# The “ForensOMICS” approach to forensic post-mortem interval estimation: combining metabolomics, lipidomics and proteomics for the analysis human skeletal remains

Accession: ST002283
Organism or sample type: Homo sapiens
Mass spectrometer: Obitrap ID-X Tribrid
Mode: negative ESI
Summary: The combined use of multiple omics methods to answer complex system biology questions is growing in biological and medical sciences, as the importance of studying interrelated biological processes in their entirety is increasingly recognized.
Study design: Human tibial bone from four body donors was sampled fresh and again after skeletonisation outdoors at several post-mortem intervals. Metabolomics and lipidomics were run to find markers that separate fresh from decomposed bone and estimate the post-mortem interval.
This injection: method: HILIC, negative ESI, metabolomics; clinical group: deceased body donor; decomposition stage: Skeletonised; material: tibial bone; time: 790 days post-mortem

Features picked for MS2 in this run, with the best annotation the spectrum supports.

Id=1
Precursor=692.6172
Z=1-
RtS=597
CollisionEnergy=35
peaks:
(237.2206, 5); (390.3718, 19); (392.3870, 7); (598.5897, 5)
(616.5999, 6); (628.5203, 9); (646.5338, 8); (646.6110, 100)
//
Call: Ion formula C43H82NO5-; adduct and structure open. Class: Sphingolipids.
Annotated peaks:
646.6110 C42H80NO3- (CH2O2 lost)
616.5999 C41H78NO2- (C2H4O3 lost)
598.5897 C41H76NO- (C2H6O4 lost)
392.3870 C26H50NO-
390.3718 C26H48NO-
237.2206 C16H29O-

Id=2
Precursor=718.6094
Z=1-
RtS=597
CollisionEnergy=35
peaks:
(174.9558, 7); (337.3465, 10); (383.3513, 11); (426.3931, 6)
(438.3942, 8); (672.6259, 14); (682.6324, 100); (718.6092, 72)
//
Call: Likely formula C42H85NO5 ([M+Cl]-, ion C42H85ClNO5-). Class: Sphingolipids.
Annotated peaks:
718.6092 precursor
682.6324 C42H84NO5- (HCl lost)
426.3931 C26H52NO3-
383.3513 C24H47O3-
337.3465 C23H45O-

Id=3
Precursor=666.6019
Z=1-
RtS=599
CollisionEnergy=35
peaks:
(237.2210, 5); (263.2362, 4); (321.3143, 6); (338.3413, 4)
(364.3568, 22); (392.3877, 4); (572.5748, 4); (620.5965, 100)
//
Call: Ion formula C41H80NO5-; adduct and structure open. Class: Sphingolipids.
Annotated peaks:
620.5965 C40H78NO3- (CH2O2 lost)
572.5748 C39H74NO- (C2H6O4 lost)
392.3877 C26H50NO-
364.3568 C24H46NO-
338.3413 C22H44NO-
321.3143 C22H41O-
263.2362 C18H31O-
237.2210 C16H29O-

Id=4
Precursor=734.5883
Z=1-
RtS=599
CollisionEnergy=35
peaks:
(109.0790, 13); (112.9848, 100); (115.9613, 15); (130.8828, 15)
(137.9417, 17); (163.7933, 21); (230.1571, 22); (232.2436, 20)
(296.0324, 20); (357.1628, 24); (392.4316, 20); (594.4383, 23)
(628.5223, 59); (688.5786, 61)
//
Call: Ion formula C42H81NNaO7-; adduct and structure open. Another ion of the same compound would help confirm this.
Annotated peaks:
688.5786 C41H79NNaO5- (CH2O2 lost)
628.5223 C38H71NNaO4- (C4H10O3 lost)
594.4383 C32H61NNaO7- (C10H20 lost)
112.9848 C2H2NaO4-

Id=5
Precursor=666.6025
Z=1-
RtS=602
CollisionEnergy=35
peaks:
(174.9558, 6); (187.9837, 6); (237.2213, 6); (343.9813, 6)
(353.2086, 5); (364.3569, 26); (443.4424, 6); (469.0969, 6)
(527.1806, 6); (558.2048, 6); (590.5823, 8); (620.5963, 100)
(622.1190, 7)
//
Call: Ion formula C41H80NO5-; adduct and structure open. Class: Sphingolipids.
Annotated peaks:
620.5963 C40H78NO3- (CH2O2 lost)
590.5823 C39H76NO2- (C2H4O3 lost)
443.4424 C28H59O3-
364.3569 C24H46NO-
237.2213 C16H29O-

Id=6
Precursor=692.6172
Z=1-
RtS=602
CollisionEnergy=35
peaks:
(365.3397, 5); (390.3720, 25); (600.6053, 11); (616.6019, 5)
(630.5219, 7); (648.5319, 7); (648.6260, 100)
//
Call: Ion formula C43H82NO5-; adduct and structure open. Class: Sphingolipids.
Annotated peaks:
648.6260 C42H82NO3- (CO2 lost)
616.6019 C41H78NO2- (C2H4O3 lost)
600.6053 C41H78NO- (C2H4O4 lost)
390.3720 C26H48NO-
365.3397 C24H45O2-

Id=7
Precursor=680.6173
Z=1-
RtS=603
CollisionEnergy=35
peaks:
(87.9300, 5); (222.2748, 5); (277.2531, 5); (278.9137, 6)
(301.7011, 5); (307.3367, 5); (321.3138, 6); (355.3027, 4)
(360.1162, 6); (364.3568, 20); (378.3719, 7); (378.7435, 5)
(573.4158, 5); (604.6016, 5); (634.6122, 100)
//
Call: Ion formula C42H82NO5-; adduct and structure open. Class: Sphingolipids.
Annotated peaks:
634.6122 C41H80NO3- (CH2O2 lost)
604.6016 C40H78NO2- (C2H4O3 lost)
378.3719 C25H48NO-
364.3568 C24H46NO-
355.3027 C25H39O-
321.3138 C22H41O-
307.3367 C22H43-
277.2531 C19H33O-

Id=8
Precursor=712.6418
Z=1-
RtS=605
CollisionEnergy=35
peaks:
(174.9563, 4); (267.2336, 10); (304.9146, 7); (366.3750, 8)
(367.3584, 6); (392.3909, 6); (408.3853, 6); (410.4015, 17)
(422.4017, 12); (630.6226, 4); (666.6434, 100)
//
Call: Likely formula C42H85NO4 ([M+HCOO]-, ion C43H86NO6-). Class: Sphingolipids.
Annotated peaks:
666.6434 C42H84NO4- (CH2O2 lost)
630.6226 C42H80NO2- (CH6O4 lost)
422.4017 C27H52NO2-
410.4015 C26H52NO2-
408.3853 C26H50NO2-
392.3909 C26H50NO-
367.3584 C24H47O2-
366.3750 C24H48NO-
267.2336 C17H31O2-

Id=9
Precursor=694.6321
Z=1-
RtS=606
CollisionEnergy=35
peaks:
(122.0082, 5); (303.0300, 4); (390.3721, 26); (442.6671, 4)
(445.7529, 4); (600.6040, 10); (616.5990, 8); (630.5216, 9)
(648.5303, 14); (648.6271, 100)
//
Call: Ion formula C43H84NO5-; adduct and structure open. Class: Sphingolipids.
Annotated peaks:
648.6271 C42H82NO3- (CH2O2 lost)
616.5990 C41H78NO2- (C2H6O3 lost)
600.6040 C41H78NO- (C2H6O4 lost)
390.3721 C26H48NO-
122.0082 C2H4NO5-

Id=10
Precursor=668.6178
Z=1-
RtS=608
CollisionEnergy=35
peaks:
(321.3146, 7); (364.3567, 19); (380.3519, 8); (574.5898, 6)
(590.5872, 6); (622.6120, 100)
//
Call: Ion formula C41H82NO5-; adduct and structure open. Class: Sphingolipids.
Annotated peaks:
622.6120 C40H80NO3- (CH2O2 lost)
590.5872 C39H76NO2- (C2H6O3 lost)
574.5898 C39H76NO- (C2H6O4 lost)
380.3519 C24H46NO2-
364.3567 C24H46NO-
321.3146 C22H41O-

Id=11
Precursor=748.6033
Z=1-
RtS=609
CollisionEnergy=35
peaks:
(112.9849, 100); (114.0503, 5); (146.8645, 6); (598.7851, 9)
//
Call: Ion formula C43H83NNaO7-; adduct and structure open. Another ion of the same compound would help confirm this.
Annotated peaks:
112.9849 C2H2NaO4-

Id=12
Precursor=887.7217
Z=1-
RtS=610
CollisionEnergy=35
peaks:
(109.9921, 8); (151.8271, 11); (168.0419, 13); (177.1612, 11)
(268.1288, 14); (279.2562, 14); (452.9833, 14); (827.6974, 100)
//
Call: [M+HCOO]- of SM 44:1;O2, C49H99N2O6P (rule-based lipid annotation). Only the total of carbons and double bonds is known.
Annotated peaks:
827.6974 C48H96N2O6P- (C2H4O2 lost)
268.1288 C10H23NO5P-
177.1612 C8H21N2O2-
168.0419 C4H11NO4P-

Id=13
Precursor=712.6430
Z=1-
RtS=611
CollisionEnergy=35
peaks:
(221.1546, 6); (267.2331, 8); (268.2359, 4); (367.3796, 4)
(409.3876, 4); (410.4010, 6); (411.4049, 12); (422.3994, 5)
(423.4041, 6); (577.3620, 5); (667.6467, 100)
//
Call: [M+HCOO]- of Cer 42:0;O3, C42H85NO4.
Annotated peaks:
422.3994 C27H52NO2-
410.4010 C26H52NO2-
267.2331 C17H31O2-
221.1546 C14H21O2-

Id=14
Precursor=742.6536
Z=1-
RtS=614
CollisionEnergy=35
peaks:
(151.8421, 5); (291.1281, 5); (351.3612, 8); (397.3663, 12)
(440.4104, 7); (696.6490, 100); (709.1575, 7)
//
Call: Ion formula C44H88NO7-; adduct and structure open. Class: Sphingolipids.
Annotated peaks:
696.6490 C43H86NO5- (CH2O2 lost)
440.4104 C27H54NO3-
397.3663 C25H49O3-
351.3612 C24H47O-

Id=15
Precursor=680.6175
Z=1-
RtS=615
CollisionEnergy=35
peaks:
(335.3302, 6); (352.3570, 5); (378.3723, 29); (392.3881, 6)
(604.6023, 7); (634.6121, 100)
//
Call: Ion formula C42H82NO5-; adduct and structure open. Class: Sphingolipids.
Annotated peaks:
634.6121 C41H80NO3- (CH2O2 lost)
604.6023 C40H78NO2- (C2H4O3 lost)
392.3881 C26H50NO-
378.3723 C25H48NO-
352.3570 C23H46NO-
335.3302 C23H43O-

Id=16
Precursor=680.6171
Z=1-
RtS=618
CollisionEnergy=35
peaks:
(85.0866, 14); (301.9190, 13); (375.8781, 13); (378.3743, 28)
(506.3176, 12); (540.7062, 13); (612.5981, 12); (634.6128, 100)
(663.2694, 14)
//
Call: Ion formula C42H82NO5-; adduct and structure open.
Annotated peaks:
634.6128 C41H80NO3- (CH2O2 lost)
378.3743 C25H48NO-

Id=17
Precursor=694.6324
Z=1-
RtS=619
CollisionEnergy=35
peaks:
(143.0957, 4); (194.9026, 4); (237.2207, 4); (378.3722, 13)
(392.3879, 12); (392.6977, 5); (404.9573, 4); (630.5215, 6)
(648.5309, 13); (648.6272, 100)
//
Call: Ion formula C43H84NO5-; adduct and structure open. Class: Sphingolipids.
Annotated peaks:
648.6272 C42H82NO3- (CH2O2 lost)
392.3879 C26H50NO-
378.3722 C25H48NO-
237.2207 C16H29O-

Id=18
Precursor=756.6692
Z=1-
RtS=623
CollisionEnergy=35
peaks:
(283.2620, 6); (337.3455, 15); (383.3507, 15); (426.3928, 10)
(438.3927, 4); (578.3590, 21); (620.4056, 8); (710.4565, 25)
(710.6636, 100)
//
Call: Ion formula C45H90NO7-; adduct and structure open. Class: Sphingolipids.
Annotated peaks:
710.6636 C44H88NO5- (CH2O2 lost)
438.3927 C27H52NO3-
426.3928 C26H52NO3-
383.3507 C24H47O3-
337.3455 C23H45O-
283.2620 C18H35O2-
